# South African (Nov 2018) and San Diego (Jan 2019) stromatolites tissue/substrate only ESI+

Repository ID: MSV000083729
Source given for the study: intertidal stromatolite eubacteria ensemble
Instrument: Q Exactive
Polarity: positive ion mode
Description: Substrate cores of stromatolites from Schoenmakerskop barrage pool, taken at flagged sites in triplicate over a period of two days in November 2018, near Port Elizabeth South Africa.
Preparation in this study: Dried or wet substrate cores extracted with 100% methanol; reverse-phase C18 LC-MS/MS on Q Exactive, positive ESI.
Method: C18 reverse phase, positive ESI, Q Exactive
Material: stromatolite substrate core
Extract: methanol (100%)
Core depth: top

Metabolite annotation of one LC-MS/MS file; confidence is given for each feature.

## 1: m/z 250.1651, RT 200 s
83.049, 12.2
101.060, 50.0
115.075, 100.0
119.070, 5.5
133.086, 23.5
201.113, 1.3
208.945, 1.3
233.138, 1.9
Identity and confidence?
Composition C11H24NO5+; not identified further.

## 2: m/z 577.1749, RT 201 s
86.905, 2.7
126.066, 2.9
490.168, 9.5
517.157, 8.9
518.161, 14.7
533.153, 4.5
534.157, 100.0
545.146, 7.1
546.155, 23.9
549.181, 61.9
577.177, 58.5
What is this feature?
The ion is best explained as C27H23F2N8O5+.

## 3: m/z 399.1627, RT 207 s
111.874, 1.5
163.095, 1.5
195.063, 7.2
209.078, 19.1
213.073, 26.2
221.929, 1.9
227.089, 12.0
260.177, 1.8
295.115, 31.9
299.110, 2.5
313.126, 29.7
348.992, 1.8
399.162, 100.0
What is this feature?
Likely formula C17H28O9 ([M+Na]+, ion C17H28NaO9+). Likely class: Carboxylic acids and derivatives.
Possible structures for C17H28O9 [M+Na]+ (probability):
- COC(=O)CC(C)OC(=O)CC(C)OC(=O)CC(C)OC(=O)CC(C)O (in silico), p=20%
- not listed, p=80%

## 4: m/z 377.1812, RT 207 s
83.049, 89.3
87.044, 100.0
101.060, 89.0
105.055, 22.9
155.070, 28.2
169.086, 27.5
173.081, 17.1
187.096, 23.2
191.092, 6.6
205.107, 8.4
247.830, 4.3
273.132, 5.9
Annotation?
Likely formula C17H28O9 ([M+H]+, ion C17H29O9+).

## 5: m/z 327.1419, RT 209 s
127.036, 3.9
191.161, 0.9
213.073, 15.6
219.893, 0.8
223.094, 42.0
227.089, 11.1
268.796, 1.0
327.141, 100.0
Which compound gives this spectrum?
Likely formula C14H24O7 ([M+Na]+, ion C14H24NaO7+).
Possible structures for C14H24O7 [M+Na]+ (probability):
- CCOC(=O)CC(C)OC(=O)CC(C)OC(=O)CC(C)O, p=23%
- 6-[4-(4-hydroxybutanoyloxy)butanoyloxy]hexanoic acid, O=C(O)CCCCCOC(=O)CCCOC(=O)CCCO, p=3%
- not listed, p=74%

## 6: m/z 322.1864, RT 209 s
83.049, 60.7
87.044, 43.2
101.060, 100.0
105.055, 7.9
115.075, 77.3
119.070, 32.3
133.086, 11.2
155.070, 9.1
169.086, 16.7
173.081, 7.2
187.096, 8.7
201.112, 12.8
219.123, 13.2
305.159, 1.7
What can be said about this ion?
Likely formula C14H24O7 ([M+NH4]+, ion C14H28NO7+). Likely class: Carboxylic acids and derivatives.
Possible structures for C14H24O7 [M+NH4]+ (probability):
- COC(=O)CC(C)OC(=O)CC(C)OC(=O)CC(C)OC, p=14%
- CCC(CC(=O)OC(C)CC(=O)OC)OC(=O)CC(C)O (in silico), p=3%
- not listed, p=83%

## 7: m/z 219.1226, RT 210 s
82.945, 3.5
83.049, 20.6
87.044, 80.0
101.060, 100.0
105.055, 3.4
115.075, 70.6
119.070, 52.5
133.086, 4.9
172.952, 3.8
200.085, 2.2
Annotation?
Likely formula C10H18O5 ([M+H]+, ion C10H19O5+).
Possible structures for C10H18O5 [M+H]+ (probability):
- 3-(3-hydroxypentanoyloxy)pentanoic acid, CCC(O)CC(=O)OC(CC)CC(=O)O, p=13%
- 3-(3-hydroxyhexanoyloxy)butanoic acid, CCCC(O)CC(=O)OC(C)CC(=O)O, p=12%
- not listed, p=75%

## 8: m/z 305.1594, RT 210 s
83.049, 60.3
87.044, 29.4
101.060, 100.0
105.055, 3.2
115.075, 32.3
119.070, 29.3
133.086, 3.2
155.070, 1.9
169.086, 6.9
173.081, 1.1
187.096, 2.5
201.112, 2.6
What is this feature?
Likely formula C14H24O7 ([M+H]+, ion C14H25O7+).

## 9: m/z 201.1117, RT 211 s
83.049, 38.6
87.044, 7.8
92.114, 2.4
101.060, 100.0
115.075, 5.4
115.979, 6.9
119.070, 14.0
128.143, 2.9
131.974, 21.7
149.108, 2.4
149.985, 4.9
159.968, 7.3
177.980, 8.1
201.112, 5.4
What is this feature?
Composition C10H17O4+; not identified further.

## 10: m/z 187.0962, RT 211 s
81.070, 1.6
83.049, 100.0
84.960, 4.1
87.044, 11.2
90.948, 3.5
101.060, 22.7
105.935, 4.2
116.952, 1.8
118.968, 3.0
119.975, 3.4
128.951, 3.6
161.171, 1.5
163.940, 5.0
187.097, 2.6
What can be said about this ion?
Composition C9H15O4+; not identified further.

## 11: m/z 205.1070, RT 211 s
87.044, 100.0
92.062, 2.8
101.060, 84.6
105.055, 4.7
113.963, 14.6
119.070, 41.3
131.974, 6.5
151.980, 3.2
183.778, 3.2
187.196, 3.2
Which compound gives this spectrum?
Likely formula C9H16O5 ([M+H]+, ion C9H17O5+).

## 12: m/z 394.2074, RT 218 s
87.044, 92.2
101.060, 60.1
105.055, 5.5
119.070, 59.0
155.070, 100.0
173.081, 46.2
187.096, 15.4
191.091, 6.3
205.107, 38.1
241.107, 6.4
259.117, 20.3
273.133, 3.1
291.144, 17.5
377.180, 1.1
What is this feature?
Likely formula C17H28O9 ([M+NH4]+, ion C17H32NO9+). Likely class: Carboxylic acids and derivatives.

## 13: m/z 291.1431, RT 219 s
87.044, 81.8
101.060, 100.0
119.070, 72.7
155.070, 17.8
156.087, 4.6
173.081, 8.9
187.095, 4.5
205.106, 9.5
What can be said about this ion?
Likely formula C13H22O7 ([M+H]+, ion C13H23O7+).
Possible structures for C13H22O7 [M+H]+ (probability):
- COC(=O)CC(C)OC(=O)CC(C)OC(=O)CC(C)O, p=18%
- not listed, p=82%

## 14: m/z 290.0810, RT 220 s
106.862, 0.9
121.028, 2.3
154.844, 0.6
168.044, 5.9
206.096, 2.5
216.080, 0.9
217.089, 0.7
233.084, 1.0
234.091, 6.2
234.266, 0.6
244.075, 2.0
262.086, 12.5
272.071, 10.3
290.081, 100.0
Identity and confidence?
Likely formula C18H11NO3 ([M+H]+, ion C18H12NO3+).

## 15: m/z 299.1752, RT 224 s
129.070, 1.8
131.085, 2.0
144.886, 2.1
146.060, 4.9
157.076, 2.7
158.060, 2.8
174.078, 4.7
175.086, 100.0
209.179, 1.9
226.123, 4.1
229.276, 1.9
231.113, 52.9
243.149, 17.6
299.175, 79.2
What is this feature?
Ion formula probably C18H23N2O2+.

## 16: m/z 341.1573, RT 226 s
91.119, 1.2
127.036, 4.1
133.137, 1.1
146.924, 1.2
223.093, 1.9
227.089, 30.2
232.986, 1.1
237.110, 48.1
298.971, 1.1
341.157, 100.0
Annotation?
Composition C15H26NaO7+; not identified further.

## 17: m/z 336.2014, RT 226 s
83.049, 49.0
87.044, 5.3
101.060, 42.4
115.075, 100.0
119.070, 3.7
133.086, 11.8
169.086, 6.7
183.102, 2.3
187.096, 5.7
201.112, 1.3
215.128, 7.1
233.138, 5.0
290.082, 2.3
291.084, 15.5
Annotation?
Likely formula C15H26O7 ([M+NH4]+, ion C15H30NO7+).

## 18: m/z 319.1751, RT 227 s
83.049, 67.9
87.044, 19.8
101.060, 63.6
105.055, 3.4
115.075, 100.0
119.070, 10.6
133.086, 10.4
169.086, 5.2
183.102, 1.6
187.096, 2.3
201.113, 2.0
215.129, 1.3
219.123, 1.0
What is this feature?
Likely formula C15H26O7 ([M+H]+, ion C15H27O7+).

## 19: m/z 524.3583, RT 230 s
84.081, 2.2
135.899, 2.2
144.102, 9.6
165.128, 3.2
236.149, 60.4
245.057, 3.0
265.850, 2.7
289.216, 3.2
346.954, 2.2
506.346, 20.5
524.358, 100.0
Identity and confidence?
Ion formula probably C29H50NO7+.

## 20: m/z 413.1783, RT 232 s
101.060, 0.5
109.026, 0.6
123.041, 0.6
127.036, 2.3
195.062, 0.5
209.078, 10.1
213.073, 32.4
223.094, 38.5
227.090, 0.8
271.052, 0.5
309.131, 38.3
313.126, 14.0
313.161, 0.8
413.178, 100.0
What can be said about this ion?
Likely formula C18H30O9 ([M+Na]+, ion C18H30NaO9+).
Possible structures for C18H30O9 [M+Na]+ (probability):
- CCOC(=O)CC(C)OC(=O)CC(C)OC(=O)CC(C)OC(=O)CC(C)O (in silico), p=19%
- not listed, p=81%

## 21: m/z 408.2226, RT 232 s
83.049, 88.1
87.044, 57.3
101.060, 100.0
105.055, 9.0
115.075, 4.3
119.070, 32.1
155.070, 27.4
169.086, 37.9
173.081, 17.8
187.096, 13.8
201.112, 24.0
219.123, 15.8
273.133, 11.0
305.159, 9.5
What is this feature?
Likely formula C18H30O9 ([M+NH4]+, ion C18H34NO9+). Likely class: Carboxylic acids and derivatives.

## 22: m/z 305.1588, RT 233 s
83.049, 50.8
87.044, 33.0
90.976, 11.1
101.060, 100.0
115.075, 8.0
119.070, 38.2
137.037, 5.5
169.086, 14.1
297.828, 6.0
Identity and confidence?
Likely formula C14H24O7 ([M+H]+, ion C14H25O7+).

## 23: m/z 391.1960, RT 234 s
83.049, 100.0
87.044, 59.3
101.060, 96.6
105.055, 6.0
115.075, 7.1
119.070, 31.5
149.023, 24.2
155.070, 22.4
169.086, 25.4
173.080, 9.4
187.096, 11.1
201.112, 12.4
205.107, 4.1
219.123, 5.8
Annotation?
Composition C18H31O9+; not identified further. Likely class: Carboxylic acids and derivatives.

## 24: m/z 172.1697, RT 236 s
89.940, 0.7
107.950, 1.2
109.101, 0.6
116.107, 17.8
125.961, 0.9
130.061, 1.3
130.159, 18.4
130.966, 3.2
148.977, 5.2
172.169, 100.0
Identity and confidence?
Likely formula C10H21NO ([M+H]+, ion C10H22NO+). Likely class: Carboxylic acids and derivatives.
Possible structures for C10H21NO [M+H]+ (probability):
- N,N-Dibutylacetamide, CCCCN(CCCC)C(C)=O, p=17%
- not listed, p=83%

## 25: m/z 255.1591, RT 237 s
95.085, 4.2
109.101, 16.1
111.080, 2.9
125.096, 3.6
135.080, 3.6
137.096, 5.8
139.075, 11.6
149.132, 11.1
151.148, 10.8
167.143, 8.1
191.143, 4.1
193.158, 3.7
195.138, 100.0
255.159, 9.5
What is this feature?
Composition C14H23O4+; not identified further.

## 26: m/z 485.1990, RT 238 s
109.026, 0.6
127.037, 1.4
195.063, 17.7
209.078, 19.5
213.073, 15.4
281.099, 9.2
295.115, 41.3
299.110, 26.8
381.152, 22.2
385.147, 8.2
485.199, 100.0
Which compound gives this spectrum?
Likely formula C21H34O11 ([M+Na]+, ion C21H34NaO11+). Likely class: Carboxylic acids and derivatives.
Possible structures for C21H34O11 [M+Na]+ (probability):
- COC(=O)CC(C)OC(=O)CC(C)OC(=O)CC(C)OC(=O)CC(C)OC(=O)CC(C)O (in silico), p=23%
- not listed, p=77%

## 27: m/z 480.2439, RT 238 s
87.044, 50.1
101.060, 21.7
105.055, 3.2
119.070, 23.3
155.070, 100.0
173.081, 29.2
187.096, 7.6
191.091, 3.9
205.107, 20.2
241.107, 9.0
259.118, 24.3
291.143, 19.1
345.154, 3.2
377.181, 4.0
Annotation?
Likely formula C21H34O11 ([M+NH4]+, ion C21H38NO11+). Likely class: Carboxylic acids and derivatives.
Possible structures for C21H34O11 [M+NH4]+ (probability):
- COC(=O)CC(C)OC(=O)CC(C)OC(=O)CC(C)OC(=O)CC(C)OC(=O)CC(C)O (in silico), p=18%
- not listed, p=82%

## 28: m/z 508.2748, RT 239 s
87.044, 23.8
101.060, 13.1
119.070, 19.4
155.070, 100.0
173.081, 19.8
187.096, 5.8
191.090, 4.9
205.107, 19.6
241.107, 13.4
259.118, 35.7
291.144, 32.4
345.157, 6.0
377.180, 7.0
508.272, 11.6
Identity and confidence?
Likely formula C23H38O11 ([M+NH4]+, ion C23H42NO11+). Likely class: Carboxylic acids and derivatives.

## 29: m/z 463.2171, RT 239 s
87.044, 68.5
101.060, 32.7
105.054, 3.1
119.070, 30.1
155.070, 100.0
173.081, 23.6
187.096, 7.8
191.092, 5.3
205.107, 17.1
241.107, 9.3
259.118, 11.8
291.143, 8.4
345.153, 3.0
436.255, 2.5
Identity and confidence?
Likely formula C21H34O11 ([M+H]+, ion C21H35O11+). Likely class: Carboxylic acids and derivatives.

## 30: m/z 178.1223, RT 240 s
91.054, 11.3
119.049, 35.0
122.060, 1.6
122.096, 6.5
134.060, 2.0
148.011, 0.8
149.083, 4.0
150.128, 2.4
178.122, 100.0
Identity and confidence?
Composition C11H16NO+; not identified further.
Possible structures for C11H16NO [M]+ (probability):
- [(E)-2-(4-hydroxyphenyl)ethenyl]-trimethylazanium, C[N+](C)(C)C=Cc1ccc(O)cc1, p=12%
- trimethyl(phenacyl)azanium, C[N+](C)(C)CC(=O)c1ccccc1, p=10%
- trimethyl-(4-methylbenzoyl)azanium, Cc1ccc(C(=O)[N+](C)(C)C)cc1, p=6%
- (2-formylphenyl)methyl-trimethylazanium, C[N+](C)(C)Cc1ccccc1C=O, p=5%
- not listed, p=67%

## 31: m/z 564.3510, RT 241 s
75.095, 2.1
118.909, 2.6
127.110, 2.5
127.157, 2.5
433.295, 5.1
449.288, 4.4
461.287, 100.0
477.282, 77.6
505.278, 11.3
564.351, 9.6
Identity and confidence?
No annotation.

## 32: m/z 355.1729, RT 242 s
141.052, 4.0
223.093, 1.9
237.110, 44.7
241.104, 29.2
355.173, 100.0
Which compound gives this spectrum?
Likely formula C16H28O7 ([M+Na]+, ion C16H28NaO7+).
Possible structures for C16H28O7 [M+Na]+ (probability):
- COC(=O)C(OC(=O)C(OC(=O)C(O)C(C)C)C(C)C)C(C)C, p=9%
- CCCCC(O)C(=O)OC(=O)C(CCC)OC(=O)C(O)C(C)C, p=3%
- not listed, p=88%

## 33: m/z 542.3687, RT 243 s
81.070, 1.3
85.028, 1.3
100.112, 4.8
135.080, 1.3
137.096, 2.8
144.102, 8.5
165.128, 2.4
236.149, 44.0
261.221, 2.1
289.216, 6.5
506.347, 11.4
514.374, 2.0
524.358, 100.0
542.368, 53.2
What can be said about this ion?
Ion formula probably C29H52NO8+.
